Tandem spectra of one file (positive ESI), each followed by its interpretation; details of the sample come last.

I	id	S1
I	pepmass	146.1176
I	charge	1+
(84.0442 6%)(C4H6NO+ (C3H10O lost)) (84.0805 2%)(C5H10N+ (C2H6O2 lost)) (86.0966 4%)(C5H12N+ (C2H4O2 lost)) (87.0440 5%)(C4H7O2+ (C3H9N lost)) (102.0559 7%)(C4H8NO2+ (C3H8 lost)) (128.0738 1%) (128.1074 8%)(C7H14NO+ (H2O lost)) (130.0477 6%)
(130.0877 2%)(C6H12NO2+ (CH4 lost)) (146.1175 100%)(C7H16NO2+ precursor)
Annotation: Ion formula C7H16NO2+; adduct and structure open. RT = 0.3 min

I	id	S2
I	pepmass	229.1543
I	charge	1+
(100.0755 2%)(C5H10NO+) (112.0506 8%) (113.0552 1%) (114.0589 1%) (117.0531 1%) (124.0750 1%)(C7H10NO+) (142.0862 10%)(C7H12NO2+ (C4H9NO lost)) (143.0917 1%)
(170.0808 1%)(C8H12NO3+ (C3H9N lost)) (229.1540 100%)(C11H21N2O3+ precursor)
Annotation: Ion formula C11H21N2O3+; adduct and structure open. RT = 0.3 min.
Candidates, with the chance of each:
Tmap, CC(C(=O)N1CCCC1C(=O)[O-])[N+](C)(C)C as [M]+ 30%
C[N+](C)(C)CCC(=O)N1CCCC1C(=O)O as [M]+ (in silico) 5%
other 65%

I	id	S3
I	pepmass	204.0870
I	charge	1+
(84.0444 36%)(C4H6NO+) (114.0551 21%)(C5H8NO2+ (C3H6O3 lost)) (130.0497 59%)(C5H8NO3+ (C3H6O2 lost)) (140.0708 13%)(C7H10NO2+ (CH2O2 + H2O lost)) (142.0497 25%)(C6H8NO3+ (C2H6O2 lost)) (156.1415 11%) (158.1225 27%) (168.0622 11%)
(186.0768 100%)(C8H12NO4+ (H2O lost)) (204.0876 93%)(C8H14NO5+ precursor)
Annotation: Ion formula C8H14NO5+; adduct and structure open. RT = 0.4 min

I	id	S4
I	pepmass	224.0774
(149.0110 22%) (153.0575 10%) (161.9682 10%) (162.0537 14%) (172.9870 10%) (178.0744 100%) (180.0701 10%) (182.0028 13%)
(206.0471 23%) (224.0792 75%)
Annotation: No confident match or formula. RT = 1.0 min

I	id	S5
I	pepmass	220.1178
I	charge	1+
(90.0560 17%)(C3H8NO2+) (91.0581 2%) (111.0425 2%) (116.0347 5%)(C4H6NO3+) (124.0774 3%) (130.0858 1%) (173.1299 1%) (184.0968 9%)(C9H14NO3+ (2 H2O lost))
(202.1071 15%)(C9H16NO4+ (H2O lost)) (220.1175 100%)(C9H18NO5+ precursor)
Annotation: Level 3: C9H17NO5 | [M+H]+ | pantothenic acid or isomer | CC(C)(CO)C(O)C(=O)NCCC(=O)O. Compound class: Organic oxygen compounds > Organooxygen compounds. RT = 1.5 min

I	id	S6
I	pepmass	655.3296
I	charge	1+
(142.0486 7%)(C4H6N4O2+•) (187.1068 4%) (199.1096 4%)(C9H15N2O3+) (227.1029 6%) (231.1336 36%)(C10H19N2O4+) (328.1504 9%)(C14H22N3O6+) (558.2758 29%)(C24H40N5O10+ (C5H7NO lost)) (559.2775 7%)
(652.2499 5%) (655.3285 100%)(C29H47N6O11+ precursor)
Annotation: C29H47N6O11+; most likely C29H46N6O11 as [M+H]+. No structure assigned. Likely class: Carboxylic acids and derivatives. RT = 1.6 min.
Candidates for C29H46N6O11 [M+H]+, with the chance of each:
CC(C)C(NC(=O)C1CC(O)CN1C(=O)C(NC(=O)C1CC(O)CN1C(=O)C1CC(O)CN1C(=O)C1CCCN1)C(C)O)C(=O)O (in silico) 16%
other 84%

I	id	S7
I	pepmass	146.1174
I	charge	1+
(84.0441 6%)(C4H6NO+ (C3H10O lost)) (86.0976 50%)(C5H12N+ (C2H4O2 lost)) (113.0617 7%) (118.0660 19%) (121.0783 6%) (121.9652 5%) (126.0691 6%) (130.0506 5%)
(134.0979 6%) (146.1174 100%)(C7H16NO2+ precursor)
Annotation: Ion formula C7H16NO2+; adduct and structure open. Likely class: Carboxylic acids and derivatives. RT = 1.6 min

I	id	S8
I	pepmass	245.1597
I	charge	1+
(84.0791 12%) (86.0968 22%)(C5H12N+) (114.0668 100%)(C4H8N3O+) (129.1023 21%)(C6H13N2O+) (132.1034 11%)(C6H14NO2+) (133.0298 45%)(C8H5O2+) (171.1463 16%) (182.0648 13%)
(182.1310 11%) (245.1592 100%)(C10H21N4O3+ precursor)
Annotation: C10H21N4O3+; most likely C10H20N4O3 as [M+H]+. No structure assigned. Likely class: Carboxylic acids and derivatives. RT = 1.6 min.
Candidates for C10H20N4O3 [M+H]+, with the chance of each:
CCC(C)C(NC(=O)CN(C)C(=N)N)C(=O)O 7%
CC(C)CC(NC(=O)CN(C)C(=N)N)C(=O)O 5%
other 88%

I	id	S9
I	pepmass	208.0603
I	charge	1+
(116.0483 2%) (134.0598 3%) (144.0446 4%) (148.0383 2%) (162.0548 100%)(C9H8NO2+ (CH2O2 lost)) (163.0577 8%) (190.0499 37%)(C10H8NO3+ (H2O lost)) (191.0540 3%)
(208.0603 51%)(C10H10NO4+ precursor)
Annotation: Ion formula C10H10NO4+; adduct and structure open. RT = 1.8 min

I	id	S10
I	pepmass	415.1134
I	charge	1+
(148.0397 3%) (162.0548 100%)(C9H8NO2+) (163.0585 12%) (190.0491 20%)(C10H8NO3+) (191.0557 3%) (208.0600 84%)(C10H10NO4+) (209.0634 6%)
Annotation: Ion formula C20H19N2O8+; adduct and structure open. RT = 1.8 min

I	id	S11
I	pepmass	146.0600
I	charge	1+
(84.0808 8%) (86.0954 5%) (127.0412 10%)(C9H5N+•) (128.0497 18%)(C9H6N+ (H2O lost)) (146.0603 100%)(C9H8NO+ precursor)
Annotation: Ion formula C9H8NO+; adduct and structure open. RT = 2.2 min

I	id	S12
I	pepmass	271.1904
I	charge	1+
(95.0863 10%)(C7H11+) (97.0662 11%)(C6H9O+) (119.0848 18%)(C9H11+) (133.0995 11%) (173.1336 11%)(C13H17+ (C2H10O4 lost)) (217.1558 9%) (223.1670 61%) (224.1732 9%)
(235.1697 100%)(C15H23O2+ (2 H2O lost)) (253.1842 26%)
Annotation: Ion formula C15H27O4+; adduct and structure open. This ion alone may not settle the call. RT = 2.3 min

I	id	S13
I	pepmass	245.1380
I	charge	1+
(86.0984 24%) (121.1014 100%)(C9H13+) (131.0854 18%)(C10H11+) (163.1127 59%)(C11H15O+ (CH6O4 lost)) (173.0994 16%) (181.1231 31%)(C11H17O2+ (CH2O2 + H2O lost)) (191.1065 57%)(C12H15O2+ (3 H2O lost)) (209.1191 25%)(C12H17O3+ (2 H2O lost))
(227.1275 65%)(C12H19O4+ (H2O lost)) (228.1351 20%)
Annotation: Ion formula C12H21O5+; adduct and structure open. RT = 2.3 min

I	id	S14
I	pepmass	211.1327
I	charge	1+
(123.0679 13%) (133.1019 85%)(C10H13+ (C2H6O3 lost)) (147.1179 23%)(C11H15+ (CH2O2 + H2O lost)) (149.1339 17%)(C11H17+ (CH2O3 lost)) (151.1119 20%)(C10H15O+ (C2H4O2 lost)) (155.0717 13%)(C8H11O3+ (C4H8 lost)) (175.1121 31%)(C12H15O+ (2 H2O lost)) (193.1228 100%)(C12H17O2+ (H2O lost))
(194.1250 20%) (211.1310 99%)(C12H19O3+ precursor)
Annotation: [M+H]+ of C12H18O3. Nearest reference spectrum Jasmonic acid, CCC=CCC1C(=O)CCC1CC(=O)O; the fit is partial, so an isomer is as likely. (Lipids and lipid-like molecules / Fatty Acyls). RT = 2.4 min

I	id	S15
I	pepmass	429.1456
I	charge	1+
(159.0583 19%) (184.0996 6%) (261.1251 23%) (282.0710 7%) (331.1673 100%)(C15H27N2O4S+ (H3PO4 lost)) (332.1729 11%) (333.1719 8%) (359.1079 17%)
(427.1573 5%) (429.1450 50%)(C15H30N2O8PS+ precursor)
Annotation: C15H30N2O8PS+; most likely C15H29N2O8PS as [M+H]+. No structure assigned. Likely class: Carboxylic acids and derivatives. RT = 2.5 min.
Candidates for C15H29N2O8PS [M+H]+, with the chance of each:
butanoyl-4'-phosphopantetheine, CCCC(=O)SCCNC(=O)CCNC(=O)C(O)C(C)(C)COP(=O)(O)O 10%
other 90%

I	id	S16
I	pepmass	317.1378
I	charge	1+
(107.0492 28%)(C7H7O+) (133.0643 49%)(C9H9O+) (145.0640 20%)(C10H9O+) (161.0597 28%)(C10H9O2+) (179.0694 11%)(C10H11O3+) (187.0750 19%)(C12H11O2+) (239.1081 12%)(C16H15O2+ (C2H6O3 lost)) (263.1062 13%)(C18H15O2+ (3 H2O lost))
(281.1181 100%)(C18H17O3+ (2 H2O lost)) (282.1221 29%)
Annotation: C18H21O5+; most likely C18H20O5 as [M+H]+. No structure assigned. RT = 2.8 min

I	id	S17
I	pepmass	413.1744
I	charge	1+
(107.0492 8%)(C7H7O+) (132.0468 6%)(C5H10NOS+) (136.0752 8%)(C8H10NO+) (149.0736 22%)(C5H13N2OS+) (159.0584 6%)(C6H11N2OS+) (206.0806 31%)(C11H12NO3+) (283.1110 100%)(C13H19N2O3S+) (284.1129 8%)
(285.1093 5%)(C12H17N2O6+) (395.1637 33%)(C19H27N2O5S+ (H2O lost))
Annotation: C19H29N2O6S+; most likely C19H28N2O6S as [M+H]+. No structure assigned. RT = 2.8 min.
Candidates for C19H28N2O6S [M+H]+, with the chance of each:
CC(C)(CO)C(O)C(=O)NCCC(=O)NCCSC(=O)Cc1ccc(O)cc1 (in silico) 19%
other 81%

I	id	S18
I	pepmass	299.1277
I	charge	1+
(95.0503 12%) (107.0495 22%)(C7H7O+) (133.0649 43%)(C9H9O+) (161.0623 17%) (179.0699 15%)(C10H11O3+) (205.0877 18%)(C12H13O3+ (C6H6O lost)) (239.1051 15%) (263.1055 25%)(C18H15O2+ (2 H2O lost))
(281.1188 100%)(C18H17O3+ (H2O lost)) (282.1223 18%)
Annotation: Level 3: C18H18O4 | [M+H]+ | Enterolactone or isomer | O=C1OCC(Cc2cccc(O)c2)C1Cc1cccc(O)c1. (Lignans, neolignans and related compounds / Furanoid lignans). RT = 2.8 min

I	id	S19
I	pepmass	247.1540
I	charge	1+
(121.1020 6%)(C9H13+) (141.0912 6%)(C8H13O2+) (147.1169 15%)(C11H15+) (157.1011 13%)(C12H13+ (H10O5 lost)) (165.1274 5%)(C11H17O+ (CH6O4 lost)) (175.1138 18%) (193.1271 15%) (211.1335 10%)(C12H19O3+ (2 H2O lost))
(229.1445 100%)(C12H21O4+ (H2O lost)) (230.1472 8%)
Annotation: C12H23O5+; most likely C12H22O5 as [M+H]+. No structure assigned. RT = 3.0 min.
Candidates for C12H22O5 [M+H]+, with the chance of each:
3-hydroxydodecanedioic acid, O=C(O)CCCCCCCCC(O)CC(=O)O 30%
6-hydroxydodecanedioic acid, O=C(O)CCCCCC(O)CCCCC(=O)O 5%
5-hydroxydodecanedioic acid, O=C(O)CCCCCCC(O)CCCC(=O)O 5%
4-hydroxydodecanedioic acid, O=C(O)CCCCCCCC(O)CCC(=O)O (in silico) 5%
other 55%

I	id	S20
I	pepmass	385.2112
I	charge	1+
(107.0508 5%) (121.0640 5%)(C8H9O+) (124.0778 3%) (149.0592 11%)(C9H9O2+) (220.1331 52%)(C13H18NO2+) (221.1366 4%) (237.1587 45%)(C13H21N2O2+) (238.1661 10%)
(383.1949 9%) (385.2119 100%)(C22H29N2O4+ precursor)
Annotation: Ion formula C22H29N2O4+; adduct and structure open. RT = 3.0 min

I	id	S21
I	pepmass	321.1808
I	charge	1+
(126.0931 17%) (136.0762 21%)(C8H10NO+) (150.0915 36%)(C9H12NO+) (168.1018 55%)(C9H14NO2+) (178.0843 27%) (196.0966 35%)(C10H14NO3+) (293.1866 21%)(C16H25N2O3+ (CO lost)) (303.1700 59%)(C17H23N2O3+ (H2O lost))
(304.1723 16%) (321.1800 100%)(C17H25N2O4+ precursor)
Annotation: C17H25N2O4+; most likely C17H24N2O4 as [M+H]+. No structure assigned. RT = 3.4 min

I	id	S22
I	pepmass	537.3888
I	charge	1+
(129.1027 6%)(C6H13N2O+) (130.0863 9%)(C6H12NO2+) (147.1132 10%)(C6H15N2O2+) (337.2530 2%) (483.3588 3%)(C30H47N2O3+ (3 H2O lost)) (501.3686 10%)(C30H49N2O4+ (2 H2O lost)) (502.3761 3%)(C30H50N2O4+•) (519.3776 12%)(C30H51N2O5+ (H2O lost))
(520.3802 5%) (537.3898 100%)(C30H53N2O6+ precursor)
Annotation: C30H53N2O6+; most likely C30H52N2O6 as [M+H]+. No structure assigned. Likely class: Steroids and steroid derivatives. RT = 3.5 min

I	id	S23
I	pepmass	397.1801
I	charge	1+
(91.0534 4%)(C7H7+) (149.0742 24%)(C5H13N2OS+) (159.0564 7%)(C9H7N2O+) (190.0875 25%)(C11H12NO2+) (267.1160 100%)(C13H19N2O2S+) (268.1194 16%) (379.1699 36%)(C19H27N2O4S+ (H2O lost)) (380.1687 11%)
(395.2375 10%) (397.1775 5%)(C19H29N2O5S+ precursor)
Annotation: C19H29N2O5S+; most likely C19H28N2O5S as [M+H]+. No structure assigned. RT = 3.7 min.
Candidates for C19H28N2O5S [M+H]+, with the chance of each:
CC(C)(CO)C(O)C(=O)NCCC(=O)NCCSC(=O)Cc1ccccc1 (in silico) 22%
other 78%

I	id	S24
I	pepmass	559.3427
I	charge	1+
(408.3276 14%)(C25H46NOS+) (425.3513 18%) (426.3562 9%)(C25H48NO4+) (443.3623 27%) (444.3652 8%) (461.3732 100%)(C28H49N2O3+ (H2O4S lost)) (462.3768 30%) (479.3831 17%)(C28H51N2O4+ (SO3 lost))
(480.3847 7%) (557.3942 25%)
Annotation: C28H51N2O7S+; most likely C28H50N2O7S as [M+H]+. No structure assigned. Likely class: Steroids and steroid derivatives. RT = 3.8 min.
Candidates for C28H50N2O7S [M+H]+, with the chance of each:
CC(CCC(=O)NCCCCN)C1CCC2C3C(O)CC4CC(OS(=O)(=O)O)CCC4(C)C3CC(O)C12C (in silico) 17%
CC(CCC(=O)NCCCCN)C1CCC2C3C(O)CC4CC(O)CCC4(C)C3CC(OS(=O)(=O)O)C12C (in silico) 4%
CC(CCC(=O)NCCCCN)C1CCC2C3C(OS(=O)(=O)O)CC4CC(O)CCC4(C)C3CC(O)C12C (in silico) 3%
other 76%

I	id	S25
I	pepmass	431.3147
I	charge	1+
(113.0611 11%)(C6H9O2+) (141.0914 20%)(C8H13O2+) (211.1495 11%)(C16H19+) (271.2095 16%) (273.2209 11%)(C19H29O+) (377.2834 15%)(C27H37O+ (3 H2O lost)) (395.2950 62%)(C27H39O2+ (2 H2O lost)) (396.3020 12%)(C27H40O2+•)
(413.3055 100%)(C27H41O3+ (H2O lost)) (431.3160 54%)(C27H43O4+ precursor)
Annotation: Ion formula C27H43O4+; adduct and structure open. Likely class: Steroids and steroid derivatives. RT = 4.2 min

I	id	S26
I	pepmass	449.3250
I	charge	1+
(147.1166 29%)(C11H15+) (159.1181 25%)(C12H15+) (173.1319 28%)(C13H17+) (211.1478 31%)(C16H19+) (270.1962 29%)(C19H26O+•) (271.2068 35%)(C19H27O+) (395.2941 100%)(C27H39O2+ (3 H2O lost)) (396.3005 30%)(C27H40O2+•)
(413.3056 94%)(C27H41O3+ (2 H2O lost)) (414.3152 25%)(C27H42O3+•)
Annotation: Ion formula C27H45O5+; adduct and structure open. Likely class: Steroids and steroid derivatives. RT = 4.2 min.
Candidates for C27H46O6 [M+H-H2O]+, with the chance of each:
CC(CCCC(C)C1C(O)CC2C3C(O)CC4CC(O)CCC4(C)C3CC(O)C21C)C(=O)O 10%
other 90%

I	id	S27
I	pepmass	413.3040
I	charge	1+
(95.0856 11%)(C7H11+) (141.0908 32%)(C8H13O2+) (159.1186 10%) (211.1488 12%)(C16H19+) (253.1947 23%)(C19H25+) (270.1954 13%) (271.2047 17%)(C19H27O+) (395.2955 73%)(C27H39O2+ (H2O lost))
(396.2994 21%) (413.3040 100%)(C27H41O3+ precursor)
Annotation: Ion formula C27H41O3+; adduct and structure open. Likely class: Steroids and steroid derivatives. RT = 4.2 min

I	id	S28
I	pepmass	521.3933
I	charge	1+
(114.0914 15%)(C6H12NO+) (131.1181 44%)(C6H15N2O+) (337.2522 5%) (467.3646 8%)(C30H47N2O2+ (3 H2O lost)) (485.3735 19%)(C30H49N2O3+ (2 H2O lost)) (486.3797 9%) (503.3843 20%)(C30H51N2O4+ (H2O lost)) (504.3845 7%)
(519.4153 17%) (521.3975 100%)(C30H53N2O5+ precursor)
Annotation: C30H53N2O5+; most likely C30H52N2O5 as [M+H]+. No structure assigned. Likely class: Steroids and steroid derivatives. RT = 4.3 min

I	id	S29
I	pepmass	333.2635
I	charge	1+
(81.0692 14%)(C6H9+) (95.0864 13%)(C7H11+) (121.1010 11%)(C9H13+) (135.1171 17%)(C10H15+) (149.0598 11%) (279.2314 100%)(C18H31O2+ (3 H2O lost)) (280.2324 11%) (297.2397 62%)
(298.2487 13%) (333.2640 12%)(C18H37O5+ precursor)
Annotation: C18H37O5+; most likely C18H36O5 as [M+H]+. No structure assigned. Likely class: Fatty Acyls. RT = 4.4 min

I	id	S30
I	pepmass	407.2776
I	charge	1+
(135.1170 16%)(C10H15+) (159.1207 18%) (335.2388 35%)(C24H31O+ (H8O4 lost)) (351.2315 16%) (353.2495 80%)(C24H33O2+ (3 H2O lost)) (354.2493 17%) (371.2615 72%)(C24H35O3+ (2 H2O lost)) (389.2702 100%)(C24H37O4+ (H2O lost))
(390.2623 18%) (407.2764 44%)(C24H39O5+ precursor)
Annotation: Ion formula C24H39O5+; adduct and structure open. Likely class: Steroids and steroid derivatives. RT = 4.5 min

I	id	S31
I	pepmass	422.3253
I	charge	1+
(133.1028 18%) (159.1131 10%) (187.1477 11%)(C14H19+) (199.1468 15%) (220.1692 10%)(C14H22NO+) (368.2937 28%)(C25H38NO+ (3 H2O lost)) (386.3073 44%)(C25H40NO2+ (2 H2O lost)) (389.2687 15%)
(404.3150 35%)(C25H42NO3+ (H2O lost)) (422.3253 100%)(C25H44NO4+ precursor)
Annotation: Ion formula C25H44NO4+; adduct and structure open. Likely class: Steroids and steroid derivatives. RT = 4.5 min

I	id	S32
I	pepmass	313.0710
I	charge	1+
(147.0444 3%)(C9H7O2+) (180.0067 33%) (195.0311 5%) (197.1727 3%) (198.0172 8%)(C8H6O6+•) (251.0696 4%)(C16H11O3+ (CH2O3 lost)) (280.0318 6%) (295.7506 5%)
(298.0460 10%)(C16H10O6+•) (313.0712 100%)(C17H13O6+ precursor)
Annotation: Ion formula C17H13O6+; adduct and structure open. RT = 4.5 min.
Candidates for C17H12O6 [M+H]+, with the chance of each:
Betavulgarin, COc1c2c(cc3occ(-c4ccccc4O)c(=O)c13)OCO2 24%
Irisone A, COc1ccccc1-c1coc2cc3c(c(O)c2c1=O)OCO3 5%
other 71%

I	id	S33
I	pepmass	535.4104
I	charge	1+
(128.1074 8%)(C7H14NO+) (145.1341 40%)(C7H17N2O+) (146.1385 4%) (481.3772 9%) (499.3883 31%)(C31H51N2O3+ (2 H2O lost)) (500.3946 11%) (517.4023 12%)(C31H53N2O4+ (H2O lost)) (518.4006 5%)
(533.3980 3%) (535.4115 100%)(C31H55N2O5+ precursor)
Annotation: C31H55N2O5+; most likely C31H54N2O5 as [M+H]+. No structure assigned. Likely class: Steroids and steroid derivatives. RT = 4.6 min.
Candidates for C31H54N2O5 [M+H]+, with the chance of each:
CC(=O)NCCCCCNC(=O)CCC(C)C1CCC2C3C(O)C(O)C4CC(O)CCC4(C)C3CCC12C (in silico) 16%
other 84%

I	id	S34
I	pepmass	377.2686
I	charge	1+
(147.1178 8%)(C11H15+) (157.1025 8%)(C12H13+) (171.1177 7%)(C13H15+) (281.2300 5%) (323.2380 21%)(C23H31O+ (3 H2O lost)) (341.2484 100%)(C23H33O2+ (2 H2O lost)) (342.2538 19%) (359.2585 32%)(C23H35O3+ (H2O lost))
(361.2835 7%) (377.2669 17%)(C23H37O4+ precursor)
Annotation: Ion formula C23H37O4+; adduct and structure open. Likely class: Steroids and steroid derivatives. RT = 4.6 min

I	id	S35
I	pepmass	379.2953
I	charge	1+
(147.0812 2%)(C10H11O+) (163.0747 3%)(C10H11O2+) (175.0760 3%)(C11H11O2+) (245.1894 3%)(C17H25O+) (273.1839 4%) (344.2592 14%)(C22H34NO2+ (H2O + NH3 lost)) (345.2627 3%) (361.2849 47%)(C22H37N2O2+ (H2O lost))
(362.2879 9%) (379.2957 100%)(C22H39N2O3+ precursor)
Annotation: Tentative composition C22H39N2O3+. RT = 4.8 min

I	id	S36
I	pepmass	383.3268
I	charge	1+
(85.0304 2%) (135.1156 2%) (232.1192 7%) (348.2898 28%)(C22H38NO2+ (H2O + NH3 lost)) (349.2964 5%) (365.3168 100%)(C22H41N2O2+ (H2O lost)) (366.3206 19%) (367.3205 2%)
(381.3029 2%) (383.3271 35%)(C22H43N2O3+ precursor)
Annotation: C22H43N2O3+; most likely C22H42N2O3 as [M+H]+. No structure assigned. RT = 4.8 min

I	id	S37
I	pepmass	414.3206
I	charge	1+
(85.0292 20%)(C4H5O2+) (118.0892 5%) (123.1132 4%) (135.1179 6%)(C10H15+) (137.0957 4%)(C9H13O+) (157.0505 4%)(C7H9O4+) (217.1984 6%) (254.2045 5%)
(412.2946 7%) (414.3224 100%)(C23H44NO5+ precursor)
Annotation: acylcarnitine; CAR 16:1;O; C23H43NO5; [M+H]+. RT = 5.0 min

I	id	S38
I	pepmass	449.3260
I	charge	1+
(211.1489 20%)(C16H19+) (253.1969 14%) (270.2004 17%)(C19H26O+•) (271.2040 20%)(C19H27O+) (395.2928 65%)(C27H39O2+ (3 H2O lost)) (396.2970 14%) (413.3053 100%)(C27H41O3+ (2 H2O lost)) (414.3073 19%)
(447.3076 14%) (447.4001 16%)
Annotation: Ion formula C27H45O5+; adduct and structure open. Likely class: Steroids and steroid derivatives. RT = 5.1 min.
Candidates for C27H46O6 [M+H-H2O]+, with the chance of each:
CC(CCCC(C)C1C(O)CC2C3C(O)CC4CC(O)CCC4(C)C3CC(O)C21C)C(=O)O 10%
other 90%

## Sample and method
Sample origin: Mus musculus
Acquired on: maXis
Material: cecum
Treatment: poly I:C, Streptococcus
Title: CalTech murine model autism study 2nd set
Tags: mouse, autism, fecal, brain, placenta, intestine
